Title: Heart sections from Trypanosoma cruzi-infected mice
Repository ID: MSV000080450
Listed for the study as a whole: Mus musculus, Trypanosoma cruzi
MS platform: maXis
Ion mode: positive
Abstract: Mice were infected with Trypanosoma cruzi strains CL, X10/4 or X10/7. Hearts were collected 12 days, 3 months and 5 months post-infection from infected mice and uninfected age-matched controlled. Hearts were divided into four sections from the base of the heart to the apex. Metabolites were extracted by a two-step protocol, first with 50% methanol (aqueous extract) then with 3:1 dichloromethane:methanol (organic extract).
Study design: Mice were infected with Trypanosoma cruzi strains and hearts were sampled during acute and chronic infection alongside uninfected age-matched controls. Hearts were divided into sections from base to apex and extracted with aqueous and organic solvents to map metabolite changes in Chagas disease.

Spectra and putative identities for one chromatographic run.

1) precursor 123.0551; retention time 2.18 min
123.055 100 C6H7N2O+ precursor
80.049 62 C5H6N+
78.033 15 C5H4N+
96.045 12 C5H6NO+
106.029 7 C6H4NO+
81.051 2
95.062 2
-> Best structure, with high confidence: Nicotinamide, NC(=O)c1cccnc1 (C6H6N2O, [M+H]+). Class: Pyridines and derivatives. Estimated probability 0.90.
Ranked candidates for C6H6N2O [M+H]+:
Nicotinamide, NC(=O)c1cccnc1, p=90%
something else, p=10%

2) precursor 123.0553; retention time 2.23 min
123.055 100 C6H7N2O+ precursor
80.050 76 C5H6N+
96.044 25 C5H6NO+
78.034 12 C5H4N+
106.031 2
-> Best structure, with high confidence: Nicotinamide, NC(=O)c1cccnc1 (C6H6N2O, [M+H]+). Estimated probability 0.91.
Ranked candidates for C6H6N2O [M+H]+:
Nicotinamide, NC(=O)c1cccnc1, p=91%
something else, p=9%

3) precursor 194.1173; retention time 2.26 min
135.043 100 C8H7O2+
107.049 58 C7H7O+
194.121 46
164.982 16
111.082 10 C7H11O+
169.132 9
184.968 9
134.972 8
110.074 8
108.052 7
-> Composition C11H16NO2+; not identified further. Estimated probability 1.00.

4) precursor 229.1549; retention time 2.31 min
86.096 100 C5H12N+
116.071 65 C5H10NO2+
84.080 16 C5H10N+
181.132 13 C10H17N2O+
229.158 8
129.104 7
87.100 5
117.072 5
110.072 4
118.063 4
-> C11H21N2O3+; most likely C11H20N2O3 as [M+H]+. No structure assigned. Estimated probability 0.94.
Ranked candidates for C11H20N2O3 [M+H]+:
H-Ile-Pro-OH, CCC(C)C(N)C(=O)N1CCCC1C(=O)O, p=17%
Leucylproline, CC(C)CC(N)C(=O)N1CCCC1C(=O)O, p=14%
something else, p=69%

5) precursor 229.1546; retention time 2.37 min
116.070 100 C5H10NO2+
86.096 95 C5H12N+
229.153 39 C11H21N2O3+ precursor
117.073 12
84.081 11 C5H10N+
141.101 7 C7H13N2O+
181.135 7 C10H17N2O+
158.094 6
85.038 6 C3H5N2O+
156.064 4
-> C11H21N2O3+; most likely C11H20N2O3 as [M+H]+. No structure assigned. Estimated probability 0.94.
Ranked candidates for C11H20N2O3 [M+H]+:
H-Ile-Pro-OH, CCC(C)C(N)C(=O)N1CCCC1C(=O)O, p=17%
Leucylproline, CC(C)CC(N)C(=O)N1CCCC1C(=O)O, p=14%
something else, p=69%

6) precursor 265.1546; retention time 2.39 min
120.081 100 C8H10N+
103.054 31 C8H7+
121.084 11
93.069 5 C7H9+
91.053 3
84.080 3
86.096 2
110.070 2
116.069 2
104.056 2
-> C14H21N2O3+; most likely C14H20N2O3 as [M+H]+. No structure assigned. Estimated probability 0.99.
Ranked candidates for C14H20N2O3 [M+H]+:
Phenylalanylvaline, CC(C)C(NC(=O)C(N)Cc1ccccc1)C(=O)O, p=30%
something else, p=70%

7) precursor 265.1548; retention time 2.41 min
120.081 100 C8H10N+
103.053 35 C8H7+
121.083 11
93.069 10 C7H9+
265.156 7 C14H21N2O3+ precursor
91.055 7 C7H7+
84.081 5 C5H10N+
86.099 3
116.070 3
119.078 3
-> C14H21N2O3+; most likely C14H20N2O3 as [M+H]+. No structure assigned. Estimated probability 0.96.
Ranked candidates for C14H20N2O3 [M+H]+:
Phenylalanylvaline, CC(C)C(NC(=O)C(N)Cc1ccccc1)C(=O)O, p=30%
something else, p=70%

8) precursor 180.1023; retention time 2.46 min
91.054 100 C7H7+
123.046 12
92.056 9
93.057 8
120.080 7 C8H10N+
152.079 6
93.072 6
163.041 6
116.946 5
123.117 5
-> Composition C10H14NO2+; not identified further. Estimated probability 1.00.

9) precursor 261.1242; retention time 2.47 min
120.081 100 C8H10N+
217.077 32
91.055 29 C7H7+
103.056 26
170.068 26
84.081 25 C5H10N+
86.060 22 C4H8NO+
84.045 17 C4H6NO+
110.070 17
136.075 16 C8H10NO+
-> C14H17N2O3+; most likely C14H16N2O3 as [M+H]+. No structure assigned. Estimated probability 0.94.
Ranked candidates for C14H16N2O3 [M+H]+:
cyclo(Phe-4-Hyp), O=C1C(Cc2ccccc2)N=C(O)C2CC(O)CN12, p=44%
cyclo(-L-Phe-D-6-Hyp), O=C1C(Cc2ccccc2)N=C(O)C2(O)CCCN12, p=28%
3S-hydroxylcyclo(S-Pro-S-Phe), O=C1NC(Cc2ccccc2)C(=O)N2C(O)CCC12, p=7%
something else, p=21%

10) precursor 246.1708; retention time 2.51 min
85.028 100 C4H5O2+
86.095 25 C5H12N+
154.071 15
187.097 15 C9H15O4+
246.169 13 C12H24NO4+ precursor
120.082 7 C8H10N+
93.070 6 C7H9+
187.144 5
86.033 5
155.074 5
-> Composition C12H24NO4+; not identified further. Estimated probability 0.98.

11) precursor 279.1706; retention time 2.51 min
120.081 100 C8H10N+
86.097 38 C5H12N+
103.055 18 C8H7+
121.082 10
279.173 9 C15H23N2O3+ precursor
107.047 5 C2H7N2O3+
105.049 5
94.057 5
201.058 5
93.069 5 C7H9+
-> H-Ile-Phe, CCC(C)C(N)C(=O)NC(Cc1ccccc1)C(=O)O or a close isomer (C15H22N2O3, [M+H]+). Class: Carboxylic acids and derivatives. Estimated probability 0.91.
Ranked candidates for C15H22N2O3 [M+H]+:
H-Phe-Leu-OH, CC(C)CC(NC(=O)C(N)Cc1ccccc1)C(=O)O, p=13%
H-Ile-Phe, CCC(C)C(N)C(=O)NC(Cc1ccccc1)C(=O)O, p=4%
Phenylalanylisoleucine, CCC(C)C(NC(=O)C(N)Cc1ccccc1)C(=O)O, p=4%
something else, p=79%

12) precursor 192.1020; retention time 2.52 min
192.102 100 C11H14NO2+ precursor
150.091 21 C9H12NO+
107.072 19
149.084 10
108.080 10 C7H10N+
181.073 9
134.061 6 C8H8NO+
79.052 4
109.999 4
108.963 3
-> Composition C11H14NO2+; not identified further. Estimated probability 1.00.

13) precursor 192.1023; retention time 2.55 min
192.101 100 C11H14NO2+ precursor
108.081 44 C7H10N+
150.091 27 C9H12NO+
134.058 17
149.082 17
135.044 12 C8H7O2+
107.076 10
81.032 8 C5H5O+
131.053 8
165.004 7
-> Composition C11H14NO2+; not identified further. Estimated probability 1.00.

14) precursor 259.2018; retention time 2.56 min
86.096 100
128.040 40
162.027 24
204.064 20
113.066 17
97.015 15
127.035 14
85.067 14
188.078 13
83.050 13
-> No confident match or formula.

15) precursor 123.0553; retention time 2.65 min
123.055 100 C6H7N2O+ precursor
80.050 83 C5H6N+
96.043 17
78.033 14 C5H4N+
106.029 5 C6H4NO+
81.052 2
-> Best structure, with high confidence: Nicotinamide, NC(=O)c1cccnc1 (C6H6N2O, [M+H]+). Estimated probability 0.91.
Ranked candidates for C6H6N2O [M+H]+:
Nicotinamide, NC(=O)c1cccnc1, p=91%
something else, p=9%

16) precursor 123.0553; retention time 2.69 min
123.055 100 C6H7N2O+ precursor
80.050 78 C5H6N+
96.044 13 C5H6NO+
78.034 10 C5H4N+
81.053 4
105.044 3 C6H5N2+
-> Best structure, with high confidence: Nicotinamide, NC(=O)c1cccnc1 (C6H6N2O, [M+H]+). Estimated probability 0.91.
Ranked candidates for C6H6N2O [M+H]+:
Nicotinamide, NC(=O)c1cccnc1, p=91%
something else, p=9%

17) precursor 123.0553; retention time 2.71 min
123.055 100 C6H7N2O+ precursor
80.050 94 C5H6N+
96.045 24 C5H6NO+
78.034 16 C5H4N+
105.044 5 C6H5N2+
97.046 3
-> Best structure, with high confidence: Nicotinamide, NC(=O)c1cccnc1 (C6H6N2O, [M+H]+). Class: Pyridines and derivatives. Estimated probability 0.91.
Ranked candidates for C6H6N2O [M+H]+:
Nicotinamide, NC(=O)c1cccnc1, p=91%
something else, p=9%

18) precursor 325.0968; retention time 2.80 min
142.062 100
108.043 77
92.049 77 C6H6N+
325.096 38 C13H17N4O4S+ precursor
170.092 35 C7H12N3O2+
156.012 34 C6H6NO2S+
173.060 26 C11H9O2+
140.045 22 C5H6N3O2+
141.056 19 C7H9O3+
127.037 18
-> Composition C13H17N4O4S+; not identified further. Estimated probability 0.96.

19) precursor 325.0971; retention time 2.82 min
92.050 100 C6H6N+
142.062 92 C5H8N3O2+
108.044 64 C6H6NO+
325.097 58 C13H17N4O4S+ precursor
122.058 39
156.011 34 C6H6NO2S+
156.076 29 C6H10N3O2+
170.092 28 C7H12N3O2+
259.122 23
120.059 22 C3H10N3S+
-> C13H17N4O4S+; most likely C13H16N4O4S as [M+H]+. No structure assigned. Estimated probability 0.90.

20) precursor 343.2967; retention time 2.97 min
240.233 100 C15H30NO+
183.175 12 C12H23O+
81.070 12 C6H9+
226.215 11 C14H28NO+
109.103 7
83.081 7
241.242 7
244.210 7
85.101 6 C6H13+
328.245 5
-> Composition C19H39N2O3+; not identified further. Class: Carboxylic acids and derivatives. Estimated probability 0.98.

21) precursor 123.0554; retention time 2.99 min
123.055 100 C6H7N2O+ precursor
80.049 58 C5H6N+
78.034 15 C5H4N+
96.044 15 C5H6NO+
105.037 2
81.049 2
-> Best structure, with high confidence: Nicotinamide, NC(=O)c1cccnc1 (C6H6N2O, [M+H]+). Estimated probability 0.90.
Ranked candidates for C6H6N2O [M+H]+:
Nicotinamide, NC(=O)c1cccnc1, p=90%
something else, p=10%

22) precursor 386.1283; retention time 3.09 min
229.108 100 C12H13N4O+
386.130 44 C18H20N5O3S+ precursor
231.124 30 C12H15N4O+
230.113 21
92.050 17 C6H6N+
214.086 13 C13H12NO2+
106.064 13 C7H8N+
108.045 10 C6H6NO+
215.095 9 C8H15N4OS+
171.015 8
-> C18H20N5O3S+; most likely C18H19N5O3S as [M+H]+. No structure assigned. Estimated probability 0.94.
Ranked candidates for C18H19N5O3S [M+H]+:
COc1cc(NS(=O)(=O)c2ccc(N)cc2)nc(N(C)c2ccccc2)n1 (in silico), p=10%
something else, p=90%

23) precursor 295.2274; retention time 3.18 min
81.070 100 C6H9+
93.068 60
77.040 31 C6H5+
91.053 29 C7H7+
107.086 28 C8H11+
177.128 26 C12H17O+
79.054 26 C6H7+
123.084 23
95.086 21 C7H11+
114.067 19
-> Composition C18H31O3+; not identified further. Estimated probability 0.98.

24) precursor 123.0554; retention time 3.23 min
123.055 100 C6H7N2O+ precursor
80.050 97 C5H6N+
78.034 18 C5H4N+
96.044 17 C5H6NO+
106.030 3
-> Composition C6H7N2O+; not identified further. Estimated probability 1.00.

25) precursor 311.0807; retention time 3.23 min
92.049 100 C6H6N+
108.045 79 C6H6NO+
156.076 77 C6H10N3O2+
156.012 26 C6H6NO2S+
154.060 23 C6H8N3O2+
311.080 20 C12H15N4O4S+ precursor
80.049 17 C5H6N+
245.103 14 C12H13N4O2+
110.034 10 C4H4N3O+
120.055 10
-> Level 3: C12H14N4O4S | [M+H]+ | Sulfadimethoxine or isomer | O=S(=O)(Nc1cc(OC)nc(OC)n1)c1ccc(N)cc1

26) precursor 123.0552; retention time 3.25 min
123.055 100 C6H7N2O+ precursor
80.049 85 C5H6N+
96.045 24 C5H6NO+
78.034 11 C5H4N+
106.027 5
97.049 3
79.040 2
107.061 2
-> Composition C6H7N2O+; not identified further. Estimated probability 1.00.

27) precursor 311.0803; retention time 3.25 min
92.049 100 C6H6N+
156.077 72 C6H10N3O2+
108.044 63 C6H6NO+
311.080 31 C12H15N4O4S+ precursor
154.062 25 C6H8N3O2+
156.011 25 C6H6NO2S+
173.058 23
245.102 12 C12H13N4O2+
120.056 11
141.053 10
-> [M+H]+ of C12H14N4O4S. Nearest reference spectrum Sulfadimethoxine, COc1cc(NS(=O)(=O)c2ccc(N)cc2)nc(OC)n1; the fit is partial, so an isomer is as likely.

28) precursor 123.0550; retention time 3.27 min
123.055 100 C6H7N2O+ precursor
80.049 75 C5H6N+
78.034 20 C5H4N+
96.044 19 C5H6NO+
106.027 4 C6H4NO+
81.054 3
-> Composition C6H7N2O+; not identified further. Estimated probability 1.00.

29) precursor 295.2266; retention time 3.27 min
81.070 100 C6H9+
79.055 92 C6H7+
151.111 63 C10H15O+
277.218 61 C18H29O2+
93.069 53 C7H9+
105.043 41
83.048 36 C5H7O+
91.055 35 C7H7+
95.082 33
133.099 32
-> Composition C18H31O3+; not identified further. Estimated probability 1.00.

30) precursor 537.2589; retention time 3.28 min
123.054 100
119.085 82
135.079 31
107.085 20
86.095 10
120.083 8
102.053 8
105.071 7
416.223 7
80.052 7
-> Not annotated.

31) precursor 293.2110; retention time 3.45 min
95.048 100 C6H7O+
293.211 93 C18H29O3+ precursor
81.035 26 C5H5O+
81.068 24
93.072 24
151.113 23 C10H15O+
97.100 22
108.054 22
149.097 20 C10H13O+
107.049 19 C7H7O+
-> Composition C18H29O3+; not identified further. Estimated probability 0.97.

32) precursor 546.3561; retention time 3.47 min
184.074 100
86.097 70 C5H12N+
125.000 64 C2H6O4P+
104.107 35 C5H14NO+
546.360 16 C28H53NO7P+ precursor
98.985 10 H4O4P+
87.102 7
185.078 5
93.070 5 C7H9+
166.058 4
-> Lipid: LPC 20:3 (C28H52NO7P, [M+H]+).

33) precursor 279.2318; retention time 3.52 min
81.070 100 C6H9+
95.085 66 C7H11+
79.054 39 C6H7+
91.053 20 C7H7+
93.070 19 C7H9+
109.100 15 C8H13+
107.087 12 C8H11+
137.134 10 C10H17+
117.068 6 C9H9+
123.071 6
-> Composition C18H31O2+; not identified further. Estimated probability 1.00.

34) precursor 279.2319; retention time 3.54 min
81.070 100 C6H9+
95.085 44 C7H11+
79.054 26 C6H7+
93.070 15 C7H9+
109.100 8
131.084 7 C10H11+
105.044 6
178.079 6
77.038 5 C6H5+
107.084 5 C8H11+
-> Composition C18H31O2+; not identified further. Estimated probability 1.00.

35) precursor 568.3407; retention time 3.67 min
184.074 100 C5H15NO4P+
86.096 57 C5H12N+
124.999 52 C2H6O4P+
104.107 29 C5H14NO+
98.984 9 H4O4P+
568.344 7 C30H51NO7P+ precursor
185.073 3
87.100 2
95.087 2
81.070 2
-> LPC 22:6, C30H50NO7P, [M+H]+; lysophosphatidylcholine by its class-specific fragments. The chain is known only by its carbons and double bonds.

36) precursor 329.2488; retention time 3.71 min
91.054 100 C7H7+
79.054 76 C6H7+
117.070 74 C9H9+
93.070 49 C7H9+
119.085 36 C9H11+
105.068 34
118.077 32
131.086 30 C10H11+
129.072 25
161.135 18
-> Composition C22H33O2+; not identified further. Estimated probability 0.98.

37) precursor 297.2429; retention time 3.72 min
81.070 100 C6H9+
79.054 96 C6H7+
91.054 70 C7H7+
105.072 60
81.032 51 C5H5O+
93.069 44 C7H9+
147.115 37
95.050 31 C6H7O+
279.233 31 C18H31O2+
107.086 31 C8H11+
-> Composition C18H33O3+; not identified further. Estimated probability 1.00.

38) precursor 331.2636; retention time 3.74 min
91.053 100 C7H7+
105.070 67 C8H9+
93.069 64 C7H9+
131.087 57 C10H11+
81.069 50 C6H9+
331.264 47 C22H35O2+ precursor
133.102 35 C10H13+
115.054 32 C9H7+
119.085 28 C9H11+
117.074 27
-> Composition C22H35O2+; not identified further. Estimated probability 0.98.
